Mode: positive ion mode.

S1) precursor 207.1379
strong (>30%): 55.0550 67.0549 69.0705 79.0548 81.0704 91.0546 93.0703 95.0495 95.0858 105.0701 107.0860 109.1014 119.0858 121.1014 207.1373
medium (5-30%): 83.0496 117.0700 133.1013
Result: Ion formula C13H19O2+; adduct and structure open. tR 0.1 min.
Peak formulas, by exact mass: 207.1373 C13H19O2+ (precursor); 133.1013 C10H13+ (C3H6O2 lost); 121.1014 C9H13+ (C4H6O2 lost); 119.0858 C9H11+ (C4H8O2 lost); 117.0700 C9H9+ (C4H10O2 lost); 109.1014 C8H13+ (C5H6O2 lost); 107.0860 C8H11+ (C5H8O2 lost); 105.0701 C8H9+ (C5H10O2 lost); 95.0858 C7H11+ (C6H8O2 lost); 95.0495 C6H7O+ (C7H12O lost); 93.0703 C7H9+ (C6H10O2 lost); 91.0546 C7H7+ (C6H12O2 lost); 83.0496 C5H7O+ (C8H12O lost); 81.0704 C6H9+ (C7H10O2 lost); 79.0548 C6H7+ (C7H12O2 lost); 69.0705 C5H9+ (C8H10O2 lost); 67.0549 C5H7+ (C8H12O2 lost); 55.0550 C4H7+ (C9H12O2 lost)

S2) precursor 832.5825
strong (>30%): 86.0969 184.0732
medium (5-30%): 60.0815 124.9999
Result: Ion formula C46H84NNaO8P+; adduct and structure open. Likely class: Glycerophospholipids. Another ion of the same compound would help confirm this. tR 3.7 min.
Peak formulas, by exact mass: 86.0969 C5H12N+; 60.0815 C3H10N+

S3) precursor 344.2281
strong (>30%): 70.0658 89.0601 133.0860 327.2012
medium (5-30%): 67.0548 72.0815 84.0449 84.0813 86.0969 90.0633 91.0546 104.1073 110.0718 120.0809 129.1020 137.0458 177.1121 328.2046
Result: Ion formula C14H34NO8+; adduct and structure open. Likely class: Organooxygen compounds. tR 2.1 min.
Peak formulas, by exact mass: 327.2012 C14H31O8+ (NH3 lost); 177.1121 C8H17O4+ (C6H17NO4 lost); 137.0458 C4H9O5+; 133.0860 C6H13O3+; 91.0546 C7H7+; 89.0601 C4H9O2+; 67.0548 C5H7+

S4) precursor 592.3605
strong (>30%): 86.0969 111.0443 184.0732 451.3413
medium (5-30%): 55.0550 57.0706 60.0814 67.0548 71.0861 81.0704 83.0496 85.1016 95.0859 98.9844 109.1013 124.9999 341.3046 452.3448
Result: Ion formula C29H55NO9P+; adduct and structure open. Likely class: Glycerophospholipids. tR 3.0 min.
Peak formulas, by exact mass: 451.3413 C27H47O5+ (C2H8NO4P lost); 341.3046 C21H41O3+; 184.0732 C5H15NO4P+; 124.9999 C2H6O4P+; 111.0443 C6H7O2+; 109.1013 C8H13+; 98.9844 H4O4P+; 95.0859 C7H11+; 86.0969 C5H12N+; 85.1016 C6H13+; 83.0496 C5H7O+; 81.0704 C6H9+; 71.0861 C5H11+; 67.0548 C5H7+; 60.0814 C3H10N+; 57.0706 C4H9+; 55.0550 C4H7+

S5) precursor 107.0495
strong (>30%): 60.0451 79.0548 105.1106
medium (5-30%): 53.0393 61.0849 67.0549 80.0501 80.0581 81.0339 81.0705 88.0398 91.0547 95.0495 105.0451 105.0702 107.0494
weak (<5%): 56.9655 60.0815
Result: Ion formula C7H7O+; adduct and structure open. May be an in-source fragment. tR 0.5 min.
Peak formulas, by exact mass: 107.0494 C7H7O+ (precursor); 81.0339 C5H5O+ (C2H2 lost); 79.0548 C6H7+ (CO lost); 53.0393 C4H5+ (C3H2O lost)

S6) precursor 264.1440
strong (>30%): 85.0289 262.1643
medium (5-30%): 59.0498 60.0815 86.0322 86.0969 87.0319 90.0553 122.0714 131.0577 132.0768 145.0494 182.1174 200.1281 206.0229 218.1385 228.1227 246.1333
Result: Level 3: CAR 4:0;O2 | C11H21NO6 | [M+H]+. The places of the oxygens and of any double bond are not determined. tR 0.4 min.
Peak formulas, by exact mass: 246.1333 C11H20NO5+ (H2O lost); 228.1227 C11H18NO4+ (2 H2O lost); 218.1385 C10H20NO4+ (CH2O2 lost); 200.1281 C10H18NO3+ (CH2O2 + H2O lost); 182.1174 C10H16NO2+ (CH6O4 lost); 145.0494 C6H9O4+ (C5H13NO2 lost); 90.0553 C3H8NO2+ (C8H14O4 lost); 86.0969 C5H12N+ (C6H10O6 lost); 85.0289 C4H5O2+ (C7H17NO4 lost); 60.0815 C3H10N+; 59.0498 C3H7O+

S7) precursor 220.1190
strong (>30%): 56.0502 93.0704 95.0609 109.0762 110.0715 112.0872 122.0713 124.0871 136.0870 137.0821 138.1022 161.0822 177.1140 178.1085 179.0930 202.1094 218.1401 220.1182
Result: Not annotated. tR 4.4 min.

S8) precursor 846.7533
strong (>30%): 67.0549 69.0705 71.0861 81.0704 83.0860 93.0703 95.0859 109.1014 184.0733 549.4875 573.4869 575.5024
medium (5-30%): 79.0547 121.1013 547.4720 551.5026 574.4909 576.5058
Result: Level 4: C53H100NO6+. tR 5.4 min.
Peak formulas, by exact mass: 575.5024 C37H67O4+; 573.4869 C37H65O4+; 551.5026 C35H67O4+; 549.4875 C35H65O4+; 547.4720 C35H63O4+; 184.0733 C9H12O4+•; 121.1013 C9H13+; 109.1014 C8H13+; 95.0859 C7H11+; 93.0703 C7H9+; 83.0860 C6H11+; 81.0704 C6H9+; 79.0547 C6H7+; 71.0861 C5H11+; 69.0705 C5H9+; 67.0549 C5H7+

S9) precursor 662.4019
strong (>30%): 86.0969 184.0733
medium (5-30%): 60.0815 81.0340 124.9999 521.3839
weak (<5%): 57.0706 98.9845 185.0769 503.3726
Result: Ion formula C33H61NO10P+; adduct and structure open. Likely class: Glycerophospholipids. tR 3.0 min.
Peak formulas, by exact mass: 521.3839 C31H53O6+ (C2H8NO4P lost); 503.3726 C31H51O5+ (C2H10NO5P lost); 184.0733 C5H15NO4P+; 124.9999 C2H6O4P+; 98.9845 H4O4P+; 86.0969 C5H12N+; 81.0340 C5H5O+; 60.0815 C3H10N+; 57.0706 C4H9+

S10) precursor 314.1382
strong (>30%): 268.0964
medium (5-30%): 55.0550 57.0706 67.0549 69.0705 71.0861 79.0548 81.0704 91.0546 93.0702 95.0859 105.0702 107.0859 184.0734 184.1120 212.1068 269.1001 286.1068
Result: Ion formula C18H20NO4+; adduct and structure open. tR 2.7 min.
Peak formulas, by exact mass: 286.1068 C16H16NO4+ (C2H4 lost); 268.0964 C16H14NO3+ (C2H6O lost); 212.1068 C14H14NO+ (C4H6O3 lost); 184.1120 C13H14N+ (C5H6O4 lost); 107.0859 C8H11+; 105.0702 C8H9+; 95.0859 C7H11+; 93.0702 C7H9+; 91.0546 C7H7+; 81.0704 C6H9+; 79.0548 C6H7+; 71.0861 C5H11+; 69.0705 C5H9+; 67.0549 C5H7+; 57.0706 C4H9+; 55.0550 C4H7+

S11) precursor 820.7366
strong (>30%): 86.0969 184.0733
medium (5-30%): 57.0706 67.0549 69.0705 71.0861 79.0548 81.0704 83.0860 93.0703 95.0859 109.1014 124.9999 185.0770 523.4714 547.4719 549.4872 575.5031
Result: Level 4: C51H98NO6+. tR 5.1 min.
Peak formulas, by exact mass: 575.5031 C37H67O4+; 549.4872 C35H65O4+; 547.4719 C35H63O4+; 523.4714 C33H63O4+; 184.0733 C9H12O4+•; 109.1014 C8H13+; 95.0859 C7H11+; 93.0703 C7H9+; 86.0969 C5H12N+; 83.0860 C6H11+; 81.0704 C6H9+; 79.0548 C6H7+; 71.0861 C5H11+; 69.0705 C5H9+; 67.0549 C5H7+; 57.0706 C4H9+

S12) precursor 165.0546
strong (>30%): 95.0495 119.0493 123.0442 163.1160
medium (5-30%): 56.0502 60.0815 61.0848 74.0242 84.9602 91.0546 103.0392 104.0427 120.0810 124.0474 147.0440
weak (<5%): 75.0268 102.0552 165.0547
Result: Ion formula C9H9O3+; adduct and structure open. tR 0.3 min.
Peak formulas, by exact mass: 165.0547 C9H9O3+ (precursor); 147.0440 C9H7O2+ (H2O lost); 123.0442 C7H7O2+ (C2H2O lost); 119.0493 C8H7O+ (CH2O2 lost); 95.0495 C6H7O+ (C3H2O2 lost); 91.0546 C7H7+ (C2H2O3 lost)

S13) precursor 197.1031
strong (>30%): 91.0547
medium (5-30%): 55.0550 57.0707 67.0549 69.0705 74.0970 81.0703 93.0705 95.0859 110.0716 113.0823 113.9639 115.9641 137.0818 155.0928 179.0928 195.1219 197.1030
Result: Best ion formula, uncertain: C8H13N4O2+. Another ion of the same compound would help confirm this. tR 3.7 min.
Peak formulas, by exact mass: 197.1030 C8H13N4O2+ (precursor); 179.0928 C8H11N4O+ (H2O lost); 155.0928 C6H11N4O+ (C2H2O lost); 137.0818 C6H9N4+ (C2H4O2 lost); 113.0823 C4H9N4+ (C4H4O2 lost); 110.0716 C5H8N3+ (C3H5NO2 lost); 81.0703 C6H9+ (C2H4N4O2 lost); 69.0705 C5H9+ (C3H4N4O2 lost); 67.0549 C5H7+ (C3H6N4O2 lost); 57.0707 C4H9+ (C4H4N4O2 lost); 55.0550 C4H7+ (C4H6N4O2 lost)

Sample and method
Mass spectrometer: Q Exactive
Study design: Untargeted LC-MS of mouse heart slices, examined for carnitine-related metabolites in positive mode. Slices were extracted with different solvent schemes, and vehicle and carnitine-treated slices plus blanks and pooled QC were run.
Sample: run type: pooled QC; method: C8 column, positive mode, Q Exactive
Title: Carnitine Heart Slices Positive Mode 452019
